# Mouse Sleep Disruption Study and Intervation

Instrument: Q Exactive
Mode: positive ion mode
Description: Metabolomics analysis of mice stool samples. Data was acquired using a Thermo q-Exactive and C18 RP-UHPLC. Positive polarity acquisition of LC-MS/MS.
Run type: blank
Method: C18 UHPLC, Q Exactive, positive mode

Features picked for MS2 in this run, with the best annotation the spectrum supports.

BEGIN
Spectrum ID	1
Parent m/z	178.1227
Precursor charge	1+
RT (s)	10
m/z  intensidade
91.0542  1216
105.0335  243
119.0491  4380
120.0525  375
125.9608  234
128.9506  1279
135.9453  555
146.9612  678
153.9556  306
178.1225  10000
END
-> Ion formula C11H16NO+; adduct and structure open. Estimated probability 1.00.
Peaks:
m/z 91.0542 C7H7+ (C4H9NO lost)
m/z 105.0335 C7H5O+ (C4H11N lost)
m/z 119.0491 C8H7O+ (C3H9N lost)
m/z 178.1225 C11H16NO+ (precursor)

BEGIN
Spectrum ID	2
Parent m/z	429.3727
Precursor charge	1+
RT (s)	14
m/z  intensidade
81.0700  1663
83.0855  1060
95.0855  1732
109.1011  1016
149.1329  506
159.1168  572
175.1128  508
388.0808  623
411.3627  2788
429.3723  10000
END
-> Ion formula C29H49O2+; adduct and structure open. Likely class: Steroids and steroid derivatives. Estimated probability 0.99.
Peaks:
m/z 81.0700 C6H9+
m/z 83.0855 C6H11+
m/z 95.0855 C7H11+
m/z 109.1011 C8H13+
m/z 149.1329 C11H17+
m/z 159.1168 C12H15+
m/z 175.1128 C12H15O+
m/z 411.3627 C29H47O+ (H2O lost)
m/z 429.3723 C29H49O2+ (precursor)

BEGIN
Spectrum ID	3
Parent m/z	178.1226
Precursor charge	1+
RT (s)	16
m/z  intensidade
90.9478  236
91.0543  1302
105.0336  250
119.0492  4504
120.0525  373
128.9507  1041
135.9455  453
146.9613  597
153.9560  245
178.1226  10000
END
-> Ion formula C11H16NO+; adduct and structure open. Estimated probability 1.00.
Peaks:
m/z 91.0543 C7H7+ (C4H9NO lost)
m/z 105.0336 C7H5O+ (C4H11N lost)
m/z 119.0492 C8H7O+ (C3H9N lost)
m/z 178.1226 C11H16NO+ (precursor)

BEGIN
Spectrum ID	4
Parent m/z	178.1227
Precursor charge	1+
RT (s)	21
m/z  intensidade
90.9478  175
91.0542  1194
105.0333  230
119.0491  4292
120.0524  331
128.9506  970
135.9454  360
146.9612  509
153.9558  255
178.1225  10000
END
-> Ion formula C11H16NO+; adduct and structure open. Estimated probability 1.00.
Peaks:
m/z 91.0542 C7H7+ (C4H9NO lost)
m/z 105.0333 C7H5O+ (C4H11N lost)
m/z 119.0491 C8H7O+ (C3H9N lost)
m/z 178.1225 C11H16NO+ (precursor)

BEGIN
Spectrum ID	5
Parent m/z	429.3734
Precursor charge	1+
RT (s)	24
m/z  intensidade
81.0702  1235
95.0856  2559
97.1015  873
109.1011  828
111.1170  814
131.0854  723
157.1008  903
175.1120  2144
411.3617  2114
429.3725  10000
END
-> Ion formula C29H49O2+; adduct and structure open. Likely class: Steroids and steroid derivatives. Estimated probability 0.98.
Peaks:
m/z 81.0702 C6H9+
m/z 95.0856 C7H11+
m/z 97.1015 C7H13+
m/z 109.1011 C8H13+
m/z 111.1170 C8H15+
m/z 131.0854 C10H11+
m/z 157.1008 C12H13+
m/z 175.1120 C12H15O+
m/z 411.3617 C29H47O+ (H2O lost)
m/z 429.3725 C29H49O2+ (precursor)

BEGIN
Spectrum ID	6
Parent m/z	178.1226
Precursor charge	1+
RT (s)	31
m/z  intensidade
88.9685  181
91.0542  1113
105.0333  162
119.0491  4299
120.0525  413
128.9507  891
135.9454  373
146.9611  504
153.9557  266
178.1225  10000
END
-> Ion formula C11H16NO+; adduct and structure open. Estimated probability 1.00.
Peaks:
m/z 91.0542 C7H7+ (C4H9NO lost)
m/z 119.0491 C8H7O+ (C3H9N lost)
m/z 178.1225 C11H16NO+ (precursor)

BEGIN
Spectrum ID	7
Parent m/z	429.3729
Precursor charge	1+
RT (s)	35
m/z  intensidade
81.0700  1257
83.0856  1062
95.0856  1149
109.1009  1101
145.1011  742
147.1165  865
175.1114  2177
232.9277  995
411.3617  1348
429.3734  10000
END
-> Ion formula C29H49O2+; adduct and structure open. Likely class: Steroids and steroid derivatives. Estimated probability 0.99.
Peaks:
m/z 81.0700 C6H9+
m/z 83.0856 C6H11+
m/z 95.0856 C7H11+
m/z 109.1009 C8H13+
m/z 145.1011 C11H13+
m/z 147.1165 C11H15+
m/z 175.1114 C12H15O+
m/z 411.3617 C29H47O+ (H2O lost)
m/z 429.3734 C29H49O2+ (precursor)

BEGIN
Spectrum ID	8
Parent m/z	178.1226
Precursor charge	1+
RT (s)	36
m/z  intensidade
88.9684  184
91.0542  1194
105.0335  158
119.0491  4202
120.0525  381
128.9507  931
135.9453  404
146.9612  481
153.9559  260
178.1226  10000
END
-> Ion formula C11H16NO+; adduct and structure open. Estimated probability 1.00.
Peaks:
m/z 91.0542 C7H7+ (C4H9NO lost)
m/z 119.0491 C8H7O+ (C3H9N lost)
m/z 178.1226 C11H16NO+ (precursor)

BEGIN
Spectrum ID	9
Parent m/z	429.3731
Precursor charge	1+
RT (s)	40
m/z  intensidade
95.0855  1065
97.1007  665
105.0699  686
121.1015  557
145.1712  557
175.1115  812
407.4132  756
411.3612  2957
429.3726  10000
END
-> Ion formula C29H49O2+; adduct and structure open. Estimated probability 0.99.
Peaks:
m/z 95.0855 C7H11+
m/z 97.1007 C7H13+
m/z 105.0699 C8H9+
m/z 121.1015 C9H13+
m/z 175.1115 C12H15O+
m/z 411.3612 C29H47O+ (H2O lost)
m/z 429.3726 C29H49O2+ (precursor)

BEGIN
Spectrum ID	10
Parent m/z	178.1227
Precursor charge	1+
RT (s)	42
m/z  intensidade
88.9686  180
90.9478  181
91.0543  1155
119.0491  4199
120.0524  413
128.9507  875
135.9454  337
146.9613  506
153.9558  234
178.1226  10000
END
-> Ion formula C11H16NO+; adduct and structure open. Estimated probability 1.00.
Peaks:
m/z 91.0543 C7H7+ (C4H9NO lost)
m/z 119.0491 C8H7O+ (C3H9N lost)
m/z 178.1226 C11H16NO+ (precursor)

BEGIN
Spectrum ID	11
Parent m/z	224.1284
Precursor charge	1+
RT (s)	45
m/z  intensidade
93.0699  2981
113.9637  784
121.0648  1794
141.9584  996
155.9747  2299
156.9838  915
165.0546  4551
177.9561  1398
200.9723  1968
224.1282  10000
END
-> Ion formula C12H18NO3+; adduct and structure open. Estimated probability 1.00.
Peaks:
m/z 93.0699 C7H9+
m/z 121.0648 C8H9O+
m/z 165.0546 C9H9O3+ (C3H9N lost)
m/z 224.1282 C12H18NO3+ (precursor)

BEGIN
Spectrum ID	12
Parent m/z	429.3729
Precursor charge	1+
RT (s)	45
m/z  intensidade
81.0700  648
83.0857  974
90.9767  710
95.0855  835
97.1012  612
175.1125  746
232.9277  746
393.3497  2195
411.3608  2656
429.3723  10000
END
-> Ion formula C29H49O2+; adduct and structure open. Estimated probability 0.97.
Peaks:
m/z 81.0700 C6H9+
m/z 83.0857 C6H11+
m/z 95.0855 C7H11+
m/z 97.1012 C7H13+
m/z 175.1125 C12H15O+
m/z 393.3497 C29H45+ (2 H2O lost)
m/z 411.3608 C29H47O+ (H2O lost)
m/z 429.3723 C29H49O2+ (precursor)
